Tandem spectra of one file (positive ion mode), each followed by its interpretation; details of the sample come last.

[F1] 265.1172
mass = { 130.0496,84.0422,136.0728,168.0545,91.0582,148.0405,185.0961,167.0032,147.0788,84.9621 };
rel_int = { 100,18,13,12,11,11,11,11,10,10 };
Phenylacetylglutamine, NC(=O)CCC(NC(=O)Cc1ccccc1)C(=O)O or a close isomer (C13H16N2O4, [M+H]+). Likely class: Carboxylic acids and derivatives. Confidence 0.93. Retention time: 129 s.
Fragment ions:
  130.0496 C5H8NO3+
Candidates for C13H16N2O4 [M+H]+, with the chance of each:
  Phenylacetylglutamine, NC(=O)CCC(NC(=O)Cc1ccccc1)C(=O)O: 43%
  other: 57%

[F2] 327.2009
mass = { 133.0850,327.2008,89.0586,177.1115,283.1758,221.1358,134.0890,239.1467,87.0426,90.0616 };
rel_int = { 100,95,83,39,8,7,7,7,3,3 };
Ion formula C14H31O8+; adduct and structure open. Likely class: Organooxygen compounds. Confidence 1.00. Retention time: 142 s.
Fragment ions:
  327.2008 precursor
  283.1758 C12H27O7+
  177.1115 C8H17O4+
  133.0850 C6H13O3+
  89.0586 C4H9O2+

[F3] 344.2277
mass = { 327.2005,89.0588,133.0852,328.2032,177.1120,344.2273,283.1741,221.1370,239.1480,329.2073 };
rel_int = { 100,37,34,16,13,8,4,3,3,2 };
Best structure, with high confidence: heptaethylene glycol, OCCOCCOCCOCCOCCOCCOCCO (C14H30O8, [M+NH4]+). Likely class: Organooxygen compounds. Confidence 0.97. Retention time: 142 s.
Fragment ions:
  344.2273 precursor
  327.2005 C14H31O8+
  177.1120 C8H17O4+ (*CCOCCOCCOCCO)
  133.0852 C6H13O3+ (*CCOCCOCCO)
  89.0588 C4H9O2+ (*CCOCCO)
Candidates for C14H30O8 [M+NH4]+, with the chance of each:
  heptaethylene glycol, OCCOCCOCCOCCOCCOCCOCCO: 97%
  other: 3%

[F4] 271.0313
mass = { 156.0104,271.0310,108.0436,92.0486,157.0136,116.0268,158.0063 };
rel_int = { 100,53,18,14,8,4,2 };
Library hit: sulfamethizole; C9H10N4O2S2; [M+H]+; Cc1nnc(NS(=O)(=O)c2ccc(N)cc2)s1. Belongs to Benzene and substituted derivatives. Retention time: 152 s.
Fragment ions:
  271.0310 precursor
  156.0104 C6H6NO2S+ (*S(=O)(=O)c1ccc(N)cc1)
  116.0268 C3H6N3S+
  108.0436 C6H6NO+
  92.0486 C6H6N+ (*c1ccc(N)cc1)

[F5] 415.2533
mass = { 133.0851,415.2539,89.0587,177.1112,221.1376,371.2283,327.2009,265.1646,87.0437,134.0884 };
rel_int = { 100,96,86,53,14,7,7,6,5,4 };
[M+H]+, C18H38O10, OCCOCCOCCOCCOCCOCCOCCOCCOCCO, Nonaethylene glycol [level 2]. Belongs to Organooxygen compounds. Retention time: 156 s.
Fragment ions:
  415.2539 precursor
  371.2283 C16H35O9+
  327.2009 C14H31O8+ (*OCCOCCOCCOCCOCCOCCOCCO)
  265.1646 C12H25O6+ (*CCOCCOCCOCCOCCOCCO)
  221.1376 C10H21O5+ (*CCOCCOCCOCCOCCO)
  177.1112 C8H17O4+ (*CCOCCOCCOCCO)
  133.0851 C6H13O3+ (*CCOCCOCCO)
  89.0587 C4H9O2+ (*CCOCCO)
  87.0437 C4H7O2+

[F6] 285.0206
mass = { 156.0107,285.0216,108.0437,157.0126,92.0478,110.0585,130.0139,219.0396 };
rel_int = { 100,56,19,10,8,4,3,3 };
Sulfachloropyridazine, C10H9ClN4O2S, [M+H]+, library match (level 2). SMILES Nc1ccc(S(=O)(=O)Nc2ccc(Cl)nn2)cc1 Alternative with the same formula: Sulfaclozine (Nc1ccc(S(=O)(=O)Nc2cncc(Cl)n2)cc1). Compound class: Benzene and substituted derivatives. Retention time: 167 s.
Fragment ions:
  285.0216 precursor
  156.0107 C6H6NO2S+
  108.0437 C6H6NO+

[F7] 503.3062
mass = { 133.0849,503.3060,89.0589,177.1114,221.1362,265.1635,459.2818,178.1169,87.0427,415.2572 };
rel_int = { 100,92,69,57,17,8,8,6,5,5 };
Level 2: undecaethylene glycol | C22H46O12 | [M+H]+ | OCCOCCOCCOCCOCCOCCOCCOCCOCCOCCOCCO. Class: Organic oxygen compounds > Organooxygen compounds. Retention time: 170 s.
Fragment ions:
  503.3060 precursor
  459.2818 C20H43O11+
  265.1635 C12H25O6+ (*CCOCCOCCOCCOCCOCCO)
  177.1114 C8H17O4+ (*CCOCCOCCOCCO)
  133.0849 C6H13O3+ (*CCOCCOCCO)
  89.0589 C4H9O2+ (*CCOCCO)

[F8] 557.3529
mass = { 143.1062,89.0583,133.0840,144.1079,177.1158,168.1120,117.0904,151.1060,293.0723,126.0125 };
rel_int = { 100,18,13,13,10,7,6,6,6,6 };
Ion formula C26H53O12+; adduct and structure open. Confidence 0.93. Retention time: 261 s.
Fragment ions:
  293.0723 C7H17O12+
  143.1062 C8H15O2+
  117.0904 C6H13O2+

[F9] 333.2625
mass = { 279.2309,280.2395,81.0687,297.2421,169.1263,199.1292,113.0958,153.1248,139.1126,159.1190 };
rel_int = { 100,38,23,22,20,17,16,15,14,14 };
Ion formula C18H37O5+; adduct and structure open. Confidence 0.91. Retention time: 287 s.
Fragment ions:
  297.2421 C18H33O3+
  279.2309 C18H31O2+
  113.0958 C7H13O+
  81.0687 C6H9+
Candidates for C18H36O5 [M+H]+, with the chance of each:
  Isophloionolic acid, O=C(O)CCCCCCCC(O)C(O)CCCCCCCCO: 5%
  9,10,12-trihydroxyoctadecanoic acid, CCCCCCC(O)CC(O)C(O)CCCCCCCC(=O)O: 4%
  9,10,13-trihydroxystearic acid, CCCCCC(O)CCC(O)C(O)CCCCCCCC(=O)O: 3%
  other: 88%

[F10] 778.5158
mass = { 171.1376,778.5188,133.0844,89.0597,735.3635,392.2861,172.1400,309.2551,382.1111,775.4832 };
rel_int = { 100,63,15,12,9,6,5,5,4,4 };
Ion formula C36H76NO16+; adduct and structure open. Another ion of the same compound would help confirm this. Confidence 0.94. Retention time: 304 s.
Fragment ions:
  778.5188 precursor
  309.2551 C23H33+
  171.1376 C10H19O2+
  89.0597 C4H9O2+

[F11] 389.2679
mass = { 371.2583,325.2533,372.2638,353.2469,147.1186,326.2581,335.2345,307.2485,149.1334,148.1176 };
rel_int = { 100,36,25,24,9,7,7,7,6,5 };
Ion formula C24H37O4+; adduct and structure open. Likely class: Steroids and steroid derivatives. Confidence 1.00. Retention time: 308 s.
Fragment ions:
  371.2583 C24H35O3+
  353.2469 C24H33O2+
  335.2345 C24H31O+
  325.2533 C23H33O+

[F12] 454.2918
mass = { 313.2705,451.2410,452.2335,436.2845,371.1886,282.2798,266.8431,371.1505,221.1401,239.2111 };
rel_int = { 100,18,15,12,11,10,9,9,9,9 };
LPE 16:0, C21H44NO7P, [M+H]+; lysophosphatidylethanolamine by its class-specific fragments. Branching and the place of the chain on the backbone are not determined. Retention time: 349 s.
Fragment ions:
  282.2798 C18H36NO+

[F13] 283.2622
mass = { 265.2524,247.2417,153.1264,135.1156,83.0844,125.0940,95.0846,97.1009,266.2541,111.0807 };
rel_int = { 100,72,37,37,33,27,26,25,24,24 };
Ion formula C18H35O2+; adduct and structure open. Confidence 1.00. Retention time: 387 s.
Fragment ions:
  265.2524 C18H33O+
  247.2417 C18H31+
  153.1264 C10H17O+
  135.1156 C10H15+
  111.0807 C7H11O+
  97.1009 C7H13+
  95.0846 C7H11+
  83.0844 C6H11+

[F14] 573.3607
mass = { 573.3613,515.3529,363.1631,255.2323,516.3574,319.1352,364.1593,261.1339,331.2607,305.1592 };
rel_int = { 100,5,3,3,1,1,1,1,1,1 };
C28H54NaO10+; most likely C28H54O10 as [M+Na]+. No structure assigned. Confidence 0.91. Retention time: 413 s.
Fragment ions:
  573.3613 precursor
  515.3529 C26H52NaO8+
  331.2607 C20H36NaO2+
  319.1352 C12H24NaO8+
  305.1592 C14H25O7+
  261.1339 C12H21O6+
  255.2323 C16H31O2+
Candidates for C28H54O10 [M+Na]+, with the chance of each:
  CCCCCCCCCCCCCC(=O)OCCOCCOCCOCCOCCOCCOCC(=O)O (in silico): 22%
  other: 78%

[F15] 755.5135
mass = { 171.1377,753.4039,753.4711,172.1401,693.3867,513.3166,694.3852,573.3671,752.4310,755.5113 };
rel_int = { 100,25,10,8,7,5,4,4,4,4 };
Ion formula C38H75O14+; adduct and structure open. Another ion of the same compound would help confirm this. Confidence 0.91. Retention time: 420 s.
Fragment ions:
  755.5113 precursor
  171.1377 C10H19O2+

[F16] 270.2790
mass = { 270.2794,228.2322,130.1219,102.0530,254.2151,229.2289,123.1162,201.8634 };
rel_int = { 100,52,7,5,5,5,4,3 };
Ion formula C17H36NO+; adduct and structure open. Confidence 0.98. Retention time: 437 s.
Fragment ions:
  270.2794 precursor
  228.2322 C14H30NO+
  130.1219 C7H16NO+
  123.1162 C9H15+
Candidates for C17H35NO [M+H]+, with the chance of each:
  N-(propan-2-yl)tetradecanamide, CCCCCCCCCCCCCC(=O)NC(C)C: 14%
  12-methyl-N-propan-2-yltridecanamide, CC(C)CCCCCCCCCCC(=O)NC(C)C: 7%
  N-propyltetradecanamide, CCCCCCCCCCCCCC(=O)NCCC: 4%
  other: 75%

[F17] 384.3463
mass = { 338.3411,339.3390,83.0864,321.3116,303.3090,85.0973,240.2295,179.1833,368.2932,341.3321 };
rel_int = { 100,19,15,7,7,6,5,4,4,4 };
Ion formula C23H46NO3+; adduct and structure open. Confidence 0.98. Retention time: 461 s.
Fragment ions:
  338.3411 C22H44NO+
  83.0864 C6H11+

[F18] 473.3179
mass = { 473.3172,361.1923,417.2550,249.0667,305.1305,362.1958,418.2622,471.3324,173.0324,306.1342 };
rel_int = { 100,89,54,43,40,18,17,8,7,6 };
C29H46O3P+; most likely C29H45O3P as [M+H]+. No structure assigned. Likely class: Benzene and substituted derivatives. Confidence 0.92. Retention time: 500 s.
Fragment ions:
  473.3172 precursor
  418.2622 C25H39O3P+•
  417.2550 C25H38O3P+
  361.1923 C21H30O3P+
  305.1305 C17H22O3P+
  249.0667 C13H14O3P+
Candidates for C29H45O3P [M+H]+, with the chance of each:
  CC(C)(C)c1ccc(OP(C)(=O)Oc2ccc(C(C)(C)C)cc2C(C)(C)C)c(C(C)(C)C)c1: 25%
  bis(2,4-ditert-butylphenyl) methyl phosphite, COP(Oc1ccc(C(C)(C)C)cc1C(C)(C)C)Oc1ccc(C(C)(C)C)cc1C(C)(C)C: 14%
  Cc1cc(C(C)(C)C)c(OP(O)Oc2ccc(C(C)(C)C)cc2C(C)(C)C)c(C(C)(C)C)c1: 11%
  other: 50%

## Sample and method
Species: Homo sapiens
Acquired on: maXis
Study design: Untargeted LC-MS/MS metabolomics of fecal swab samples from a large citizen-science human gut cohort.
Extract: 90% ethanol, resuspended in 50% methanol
Clinical group: unhealthy (not otherwise specified)
Material: feces
Study: AmericanGut3K dataset
